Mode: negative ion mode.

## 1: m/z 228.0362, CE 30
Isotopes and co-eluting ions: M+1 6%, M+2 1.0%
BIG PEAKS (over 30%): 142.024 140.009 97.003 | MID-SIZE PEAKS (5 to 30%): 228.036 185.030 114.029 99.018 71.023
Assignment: Ion formula probably C6H6N5O5-. Estimated probability 0.71. Observed at 400 s.
Peak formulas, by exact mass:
  228.036 C6H6N5O5- precursor
  185.030 C5H5N4O4- (HNCO lost)
  142.024 C4H4N3O3- (C2H2N2O2 lost)
  140.009 C4H2N3O3- (C2H4N2O2 lost)
  114.029 C3H4N3O2-
  99.018 C3H3N2O2-
  97.003 C3HN2O2-
  71.023 C2H3N2O-

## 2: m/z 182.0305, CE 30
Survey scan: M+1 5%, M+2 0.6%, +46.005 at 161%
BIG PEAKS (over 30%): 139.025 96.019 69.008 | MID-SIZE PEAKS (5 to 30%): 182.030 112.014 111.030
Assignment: Ion C5H4N5O3-, likely [M-H]- of C5H5N5O3; structure open. Estimated probability 0.99. Observed at 404 s.
Peak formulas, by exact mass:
  182.030 C5H4N5O3- precursor
  139.025 C4H3N4O2- (HNCO lost)
  112.014 C3H2N3O2- (C2H2N2O lost)
  96.019 C3H2N3O- (C2H2N2O2 lost)
  69.008 C2HN2O-
Candidates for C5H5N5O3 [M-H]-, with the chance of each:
  Spiroiminodihydantoin, NC1=NC2(NC(=O)NC2=O)C(=O)N1 (0.21)
  5-amino-3,7-dihydropurine-2,6,8-trione, NC12NC(=O)N=C1NC(=O)NC2=O (0.09)
  2-amino-4-hydroxy-1,9-dihydropurine-6,8-dione, NC1=NC2(O)NC(=O)N=C2C(=O)N1 (0.06)
  none of these (0.64)

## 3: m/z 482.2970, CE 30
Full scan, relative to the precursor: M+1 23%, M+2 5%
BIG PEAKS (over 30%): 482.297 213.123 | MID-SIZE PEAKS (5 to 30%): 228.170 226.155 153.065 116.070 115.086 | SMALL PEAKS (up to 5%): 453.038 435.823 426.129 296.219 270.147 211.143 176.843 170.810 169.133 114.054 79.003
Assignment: Ion C23H40N5O6-, likely [M-H]- of C23H41N5O6; structure open. Likely class: Polypeptides. Estimated probability 0.96. Observed at 405 s.
Peak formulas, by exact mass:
  482.297 C23H40N5O6- precursor
  296.219 C17H30NO3-
  228.170 C11H22N3O2-
  213.123 C10H17N2O3-
  211.143 C11H19N2O2-
  169.133 C9H17N2O-
  153.065 C7H9N2O2-
  116.070 C5H10NO2-
  115.086 C5H11N2O-
  114.054 C5H8NO2-
  79.003 CH3O4-
Candidates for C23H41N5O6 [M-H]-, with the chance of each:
  CC(C)CC(NC(=O)C(N)C(C)C)C(=O)NCC(=O)N1CCCC1C(=O)NC(C(=O)O)C(C)C (0.14)
  CCC(C)C(NC(=O)C(N)C(C)C)C(=O)NCC(=O)N1CCCC1C(=O)NC(C(=O)O)C(C)C (in silico) (0.04)
  none of these (0.82)

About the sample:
Species: Homo sapiens
Instrument: Thermo Q Exactive Plus Orbitrap
Method: HILIC, negative mode
Material: jejunum lumen supernatant
Time: time point 17
Run details: factor: Time point 17
Data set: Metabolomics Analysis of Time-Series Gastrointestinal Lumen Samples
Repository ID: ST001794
